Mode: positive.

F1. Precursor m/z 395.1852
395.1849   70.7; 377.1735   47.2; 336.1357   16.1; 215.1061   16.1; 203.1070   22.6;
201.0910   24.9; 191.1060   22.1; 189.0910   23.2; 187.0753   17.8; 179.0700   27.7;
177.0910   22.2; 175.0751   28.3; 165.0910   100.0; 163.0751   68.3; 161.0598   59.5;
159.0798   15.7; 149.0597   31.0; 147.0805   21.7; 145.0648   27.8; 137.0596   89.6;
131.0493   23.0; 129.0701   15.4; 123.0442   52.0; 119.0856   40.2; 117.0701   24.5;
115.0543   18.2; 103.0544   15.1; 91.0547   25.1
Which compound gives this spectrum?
The ion is C24H27O5+. (p = 1.00). Collision energy 27.5.

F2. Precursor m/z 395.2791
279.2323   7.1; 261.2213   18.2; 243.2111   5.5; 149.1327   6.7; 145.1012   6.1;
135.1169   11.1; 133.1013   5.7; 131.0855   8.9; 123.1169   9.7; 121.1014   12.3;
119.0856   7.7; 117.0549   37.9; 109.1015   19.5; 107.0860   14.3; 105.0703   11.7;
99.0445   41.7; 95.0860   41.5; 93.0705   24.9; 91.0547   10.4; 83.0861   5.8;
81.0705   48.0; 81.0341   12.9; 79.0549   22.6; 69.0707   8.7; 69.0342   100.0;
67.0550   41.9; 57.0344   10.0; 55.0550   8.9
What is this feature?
The ion is C23H39O5+. (p = 1.00). Collision energy 27.5.

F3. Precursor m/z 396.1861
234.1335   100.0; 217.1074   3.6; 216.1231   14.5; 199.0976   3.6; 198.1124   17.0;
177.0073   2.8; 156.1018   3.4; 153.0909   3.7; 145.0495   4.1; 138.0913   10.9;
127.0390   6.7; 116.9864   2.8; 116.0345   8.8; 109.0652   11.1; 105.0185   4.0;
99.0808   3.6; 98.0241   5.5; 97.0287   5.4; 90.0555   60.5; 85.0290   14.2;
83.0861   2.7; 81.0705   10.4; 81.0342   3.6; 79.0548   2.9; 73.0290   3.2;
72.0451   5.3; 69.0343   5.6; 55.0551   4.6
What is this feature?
Likely formula C16H29NO10 ([M+H]+, ion C16H30NO10+). Likely class: Fatty Acyls. (p = 0.97). Collision energy 27.5.

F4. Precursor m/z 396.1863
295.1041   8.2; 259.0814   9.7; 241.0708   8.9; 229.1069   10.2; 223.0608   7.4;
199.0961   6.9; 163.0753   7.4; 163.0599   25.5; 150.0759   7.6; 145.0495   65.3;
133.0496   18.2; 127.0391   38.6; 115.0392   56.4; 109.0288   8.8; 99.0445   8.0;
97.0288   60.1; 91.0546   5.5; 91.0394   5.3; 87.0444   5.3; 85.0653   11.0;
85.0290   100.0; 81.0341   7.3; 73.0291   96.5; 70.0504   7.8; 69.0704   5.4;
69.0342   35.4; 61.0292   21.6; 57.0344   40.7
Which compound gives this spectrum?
Likely formula C16H26O10 ([M+NH4]+, ion C16H30NO10+). (p = 0.99). Collision energy 27.5.

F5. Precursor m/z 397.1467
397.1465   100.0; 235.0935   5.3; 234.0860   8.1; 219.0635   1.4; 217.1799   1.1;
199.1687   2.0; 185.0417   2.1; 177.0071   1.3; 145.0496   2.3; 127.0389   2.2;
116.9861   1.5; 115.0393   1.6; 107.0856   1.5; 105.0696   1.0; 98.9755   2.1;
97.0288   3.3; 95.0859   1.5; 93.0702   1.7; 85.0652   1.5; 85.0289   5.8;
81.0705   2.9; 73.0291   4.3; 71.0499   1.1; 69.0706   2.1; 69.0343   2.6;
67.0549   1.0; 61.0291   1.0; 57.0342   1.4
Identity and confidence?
Likely formula C17H26O9 ([M+Na]+, ion C17H26NaO9+). (p = 0.99). Collision energy 27.5.

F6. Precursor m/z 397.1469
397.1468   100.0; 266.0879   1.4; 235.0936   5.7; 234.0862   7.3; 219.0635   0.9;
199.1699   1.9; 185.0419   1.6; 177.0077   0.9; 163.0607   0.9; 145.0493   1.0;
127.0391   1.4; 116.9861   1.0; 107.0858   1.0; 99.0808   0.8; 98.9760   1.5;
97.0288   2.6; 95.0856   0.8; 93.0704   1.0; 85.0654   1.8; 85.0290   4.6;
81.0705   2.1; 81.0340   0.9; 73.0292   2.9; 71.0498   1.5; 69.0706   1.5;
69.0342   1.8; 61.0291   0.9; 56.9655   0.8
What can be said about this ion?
Likely formula C17H26O9 ([M+Na]+, ion C17H26NaO9+). (p = 0.99). Collision energy 27.5.

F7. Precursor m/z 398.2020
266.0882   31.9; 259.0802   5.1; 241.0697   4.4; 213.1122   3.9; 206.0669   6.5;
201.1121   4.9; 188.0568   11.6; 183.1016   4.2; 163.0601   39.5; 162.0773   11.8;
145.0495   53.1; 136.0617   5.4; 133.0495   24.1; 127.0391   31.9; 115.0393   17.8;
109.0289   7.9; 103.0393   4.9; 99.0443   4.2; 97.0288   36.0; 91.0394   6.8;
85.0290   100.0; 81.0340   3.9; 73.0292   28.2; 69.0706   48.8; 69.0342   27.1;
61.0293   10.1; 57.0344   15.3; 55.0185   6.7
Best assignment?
The ion is C16H32NO10+. (p = 1.00). Collision energy 27.5.

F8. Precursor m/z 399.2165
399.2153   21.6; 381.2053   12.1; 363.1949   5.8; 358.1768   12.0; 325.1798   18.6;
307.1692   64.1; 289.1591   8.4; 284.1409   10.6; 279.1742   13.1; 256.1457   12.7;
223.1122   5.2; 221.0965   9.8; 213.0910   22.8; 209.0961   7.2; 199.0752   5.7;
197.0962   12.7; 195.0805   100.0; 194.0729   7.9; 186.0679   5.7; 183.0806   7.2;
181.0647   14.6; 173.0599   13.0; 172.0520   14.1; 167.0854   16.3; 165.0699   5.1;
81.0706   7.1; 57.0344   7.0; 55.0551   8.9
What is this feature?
The ion is C24H31O5+. (p = 0.94). Collision energy 27.5.

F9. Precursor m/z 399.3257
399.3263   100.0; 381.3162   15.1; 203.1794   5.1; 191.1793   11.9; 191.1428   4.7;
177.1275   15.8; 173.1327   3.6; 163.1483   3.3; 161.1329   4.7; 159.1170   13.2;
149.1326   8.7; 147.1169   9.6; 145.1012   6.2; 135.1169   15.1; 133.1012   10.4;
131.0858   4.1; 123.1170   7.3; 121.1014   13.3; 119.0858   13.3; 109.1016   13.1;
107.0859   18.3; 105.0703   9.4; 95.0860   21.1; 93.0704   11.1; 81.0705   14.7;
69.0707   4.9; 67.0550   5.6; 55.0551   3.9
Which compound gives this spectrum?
The ion is C27H43O2+. (p = 1.00). Collision energy 27.5.

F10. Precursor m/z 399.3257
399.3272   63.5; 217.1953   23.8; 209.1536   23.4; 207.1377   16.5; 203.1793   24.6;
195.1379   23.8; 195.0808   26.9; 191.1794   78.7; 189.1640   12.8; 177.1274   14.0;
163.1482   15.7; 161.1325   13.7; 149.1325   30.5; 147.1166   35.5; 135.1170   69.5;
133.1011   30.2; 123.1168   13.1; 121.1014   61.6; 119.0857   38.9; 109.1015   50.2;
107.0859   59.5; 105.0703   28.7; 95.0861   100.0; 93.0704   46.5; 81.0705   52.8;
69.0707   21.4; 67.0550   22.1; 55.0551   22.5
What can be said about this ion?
The ion is C27H43O2+. (p = 0.99). Collision energy 27.5.
Possible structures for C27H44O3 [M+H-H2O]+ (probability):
3-Epicabraleahydroxylactone, CC1(C2CCC3(C)C2CCC2C4(C)CCC(O)C(C)(C)C4CCC23C)CCC(=O)O1 19%
none of these 81%

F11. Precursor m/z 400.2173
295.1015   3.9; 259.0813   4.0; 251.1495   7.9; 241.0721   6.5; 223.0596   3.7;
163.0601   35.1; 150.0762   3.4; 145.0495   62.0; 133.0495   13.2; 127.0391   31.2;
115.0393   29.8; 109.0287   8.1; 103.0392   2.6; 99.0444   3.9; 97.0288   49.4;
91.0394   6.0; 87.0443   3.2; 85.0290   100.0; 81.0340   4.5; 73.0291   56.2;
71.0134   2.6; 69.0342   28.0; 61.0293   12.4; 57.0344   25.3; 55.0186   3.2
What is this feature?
Likely formula C16H30O10 ([M+NH4]+, ion C16H34NO10+). (p = 1.00). Collision energy 27.5.
Possible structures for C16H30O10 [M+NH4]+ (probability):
CC(C)CCOC1OC(COC2OCC(O)C(O)C2O)C(O)C(O)C1O 10%
CCCCCOC1OC(COC2OCC(O)C(O)C2O)C(O)C(O)C1O (in silico) 8%
none of these 82%

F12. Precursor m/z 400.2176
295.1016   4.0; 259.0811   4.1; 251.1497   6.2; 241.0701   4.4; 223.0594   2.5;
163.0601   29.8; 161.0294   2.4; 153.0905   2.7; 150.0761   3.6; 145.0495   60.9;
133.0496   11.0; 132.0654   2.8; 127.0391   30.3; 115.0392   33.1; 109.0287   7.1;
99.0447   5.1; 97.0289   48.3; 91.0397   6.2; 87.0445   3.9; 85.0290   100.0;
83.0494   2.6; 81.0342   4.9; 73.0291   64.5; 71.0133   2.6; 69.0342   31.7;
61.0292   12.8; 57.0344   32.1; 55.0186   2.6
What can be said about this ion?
Likely formula C16H30O10 ([M+NH4]+, ion C16H34NO10+). (p = 0.99). Collision energy 27.5.
Possible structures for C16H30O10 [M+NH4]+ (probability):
CC(C)CCOC1OC(COC2OCC(O)C(O)C2O)C(O)C(O)C1O 10%
CCCCCOC1OC(COC2OCC(O)C(O)C2O)C(O)C(O)C1O (in silico) 8%
none of these 82%

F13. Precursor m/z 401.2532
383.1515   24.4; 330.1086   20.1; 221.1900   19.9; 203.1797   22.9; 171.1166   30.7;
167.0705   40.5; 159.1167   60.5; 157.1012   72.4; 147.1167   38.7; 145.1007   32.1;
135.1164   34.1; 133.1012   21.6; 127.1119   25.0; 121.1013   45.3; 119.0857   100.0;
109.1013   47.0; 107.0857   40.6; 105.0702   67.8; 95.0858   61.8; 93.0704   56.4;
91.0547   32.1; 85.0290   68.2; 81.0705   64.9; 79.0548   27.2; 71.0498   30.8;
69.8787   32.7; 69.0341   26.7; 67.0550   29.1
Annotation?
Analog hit: a known compound | COC1OC(O)C2(CCC3(O2)C(C)CC2OC(=O)C4(C)CCCC3(C)C24)C1O | [M+H]+ | delta +4.0313 | +H4. That gives C21H36O7 ([M+H]+). The link is tentative. Collision energy 27.5.

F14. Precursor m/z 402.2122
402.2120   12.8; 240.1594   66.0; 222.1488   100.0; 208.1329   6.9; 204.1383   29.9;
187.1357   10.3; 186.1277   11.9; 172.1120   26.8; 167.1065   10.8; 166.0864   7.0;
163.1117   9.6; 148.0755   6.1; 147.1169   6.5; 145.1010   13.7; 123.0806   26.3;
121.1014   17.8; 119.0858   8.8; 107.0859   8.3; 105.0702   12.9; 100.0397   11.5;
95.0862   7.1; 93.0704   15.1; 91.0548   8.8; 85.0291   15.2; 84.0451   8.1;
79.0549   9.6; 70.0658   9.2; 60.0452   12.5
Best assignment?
Likely formula C19H31NO8 ([M+H]+, ion C19H32NO8+). (p = 0.91). Collision energy 27.5.

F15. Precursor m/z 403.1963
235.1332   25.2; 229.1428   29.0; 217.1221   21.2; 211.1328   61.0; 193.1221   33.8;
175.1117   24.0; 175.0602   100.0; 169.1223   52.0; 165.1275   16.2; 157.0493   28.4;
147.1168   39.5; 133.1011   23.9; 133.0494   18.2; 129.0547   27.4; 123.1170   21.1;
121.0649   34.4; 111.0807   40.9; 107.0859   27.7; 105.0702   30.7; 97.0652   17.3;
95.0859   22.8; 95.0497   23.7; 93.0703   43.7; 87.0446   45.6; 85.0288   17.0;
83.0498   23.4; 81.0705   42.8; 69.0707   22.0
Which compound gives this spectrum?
The ion is C19H31O9+. (p = 0.96). Collision energy 27.5.

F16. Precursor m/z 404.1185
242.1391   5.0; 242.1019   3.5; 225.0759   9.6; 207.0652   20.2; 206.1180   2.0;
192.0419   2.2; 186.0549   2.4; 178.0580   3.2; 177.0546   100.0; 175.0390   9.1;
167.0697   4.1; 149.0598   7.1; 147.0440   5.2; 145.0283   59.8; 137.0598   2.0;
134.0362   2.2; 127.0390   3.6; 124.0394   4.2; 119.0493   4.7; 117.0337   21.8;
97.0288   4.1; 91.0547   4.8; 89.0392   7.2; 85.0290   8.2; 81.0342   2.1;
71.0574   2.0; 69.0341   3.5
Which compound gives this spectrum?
The ion is C16H22NO11+. (p = 0.92). Collision energy 27.5.

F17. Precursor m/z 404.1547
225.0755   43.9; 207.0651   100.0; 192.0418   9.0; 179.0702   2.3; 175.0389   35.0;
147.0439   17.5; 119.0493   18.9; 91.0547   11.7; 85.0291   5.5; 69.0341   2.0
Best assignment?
Likely formula C17H22O10 ([M+NH4]+, ion C17H26NO10+). Likely class: Organooxygen compounds. (p = 0.98). Collision energy 27.5.
Possible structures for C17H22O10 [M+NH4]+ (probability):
Sinapic acid O-glucoside, COc1cc(C=CC(=O)O)cc(OC)c1OC1OC(CO)C(O)C(O)C1O 44%
Sinapoylhexoside, COc1cc(C=CC(=O)OC2OC(CO)C(O)C(O)C2O)cc(OC)c1O 40%
none of these 16%

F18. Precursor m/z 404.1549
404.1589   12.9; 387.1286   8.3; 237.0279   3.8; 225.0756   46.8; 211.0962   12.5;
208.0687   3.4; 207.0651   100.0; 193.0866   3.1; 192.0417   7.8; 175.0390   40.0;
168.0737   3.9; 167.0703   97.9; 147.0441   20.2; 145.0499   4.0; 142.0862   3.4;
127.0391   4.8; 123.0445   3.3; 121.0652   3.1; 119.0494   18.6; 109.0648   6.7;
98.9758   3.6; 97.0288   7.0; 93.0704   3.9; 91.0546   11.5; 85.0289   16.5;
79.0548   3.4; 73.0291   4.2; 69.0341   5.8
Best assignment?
Likely formula C17H22O10 ([M+NH4]+, ion C17H26NO10+). (p = 0.94). Collision energy 27.5.
Possible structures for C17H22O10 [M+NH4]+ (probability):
Sinapic acid O-glucoside, COc1cc(C=CC(=O)O)cc(OC)c1OC1OC(CO)C(O)C(O)C1O 49%
Sinapoylhexoside, COc1cc(C=CC(=O)OC2OC(CO)C(O)C(O)C2O)cc(OC)c1O 18%
none of these 33%

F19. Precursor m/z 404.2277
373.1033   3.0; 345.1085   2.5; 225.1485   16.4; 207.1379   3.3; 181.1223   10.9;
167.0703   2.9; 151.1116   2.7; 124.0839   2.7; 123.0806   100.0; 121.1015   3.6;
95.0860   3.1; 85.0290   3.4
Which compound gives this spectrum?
Likely formula C19H30O8 ([M+NH4]+, ion C19H34NO8+). (p = 0.97). Collision energy 27.5.
Possible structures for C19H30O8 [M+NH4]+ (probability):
CC1=CC(=O)CC(C)(C)C1C1OC1C(C)OC1OC(CO)C(O)C(O)C1O (in silico) 7%
CC(=O)CCC1=C(C)C(=O)C(OC2OC(CO)C(O)C(O)C2O)CC1(C)C 6%
none of these 87%

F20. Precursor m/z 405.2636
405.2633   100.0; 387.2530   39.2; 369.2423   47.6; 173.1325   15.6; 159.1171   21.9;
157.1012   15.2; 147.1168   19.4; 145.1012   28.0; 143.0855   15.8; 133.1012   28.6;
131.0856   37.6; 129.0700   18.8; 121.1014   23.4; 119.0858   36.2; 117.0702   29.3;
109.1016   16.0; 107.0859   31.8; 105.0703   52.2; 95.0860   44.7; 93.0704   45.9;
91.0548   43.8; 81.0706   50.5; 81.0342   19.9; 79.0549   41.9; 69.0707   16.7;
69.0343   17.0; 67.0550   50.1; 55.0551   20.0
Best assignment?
The ion is C24H37O5+. (p = 0.99). Collision energy 27.5.

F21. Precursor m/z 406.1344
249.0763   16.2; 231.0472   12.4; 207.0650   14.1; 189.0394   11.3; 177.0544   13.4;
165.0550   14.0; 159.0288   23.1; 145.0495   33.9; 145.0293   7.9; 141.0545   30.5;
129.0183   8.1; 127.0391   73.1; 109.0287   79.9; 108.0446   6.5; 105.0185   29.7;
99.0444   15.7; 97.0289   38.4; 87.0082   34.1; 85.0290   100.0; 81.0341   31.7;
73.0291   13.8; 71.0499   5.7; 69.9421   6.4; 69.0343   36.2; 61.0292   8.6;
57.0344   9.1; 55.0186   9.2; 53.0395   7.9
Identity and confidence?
Likely formula C16H20O11 ([M+NH4]+, ion C16H24NO11+). (p = 0.97). Collision energy 27.5.
Possible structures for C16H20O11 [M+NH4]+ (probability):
COc1cc(OC2OC(COC(=O)CC(=O)O)C(O)C(O)C2O)ccc1O (in silico) 13%
none of these 87%

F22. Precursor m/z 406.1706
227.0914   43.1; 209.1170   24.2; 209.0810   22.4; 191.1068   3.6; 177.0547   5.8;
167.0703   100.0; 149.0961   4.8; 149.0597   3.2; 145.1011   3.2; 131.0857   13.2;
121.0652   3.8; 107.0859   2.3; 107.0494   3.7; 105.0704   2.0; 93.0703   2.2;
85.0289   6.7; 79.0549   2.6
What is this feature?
Likely formula C17H24O10 ([M+NH4]+, ion C17H28NO10+). Likely class: Organooxygen compounds. (p = 0.96). Collision energy 27.5.
Possible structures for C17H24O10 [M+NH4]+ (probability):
COc1cc(CCC(=O)O)cc(OC)c1OC1OC(CO)C(O)C(O)C1O (in silico) 16%
COc1cc(CCC(=O)OC2OC(CO)C(O)C(O)C2O)cc(OC)c1O (in silico) 3%
none of these 81%

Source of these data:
Study organism: Lespedeza thunbergii subsp. Formosa
Acquired on: Q Exactive
Data set: Reference metabolome of Lespedeza thunbergii subsp. Formosa, several tissues, redundant spectra removed
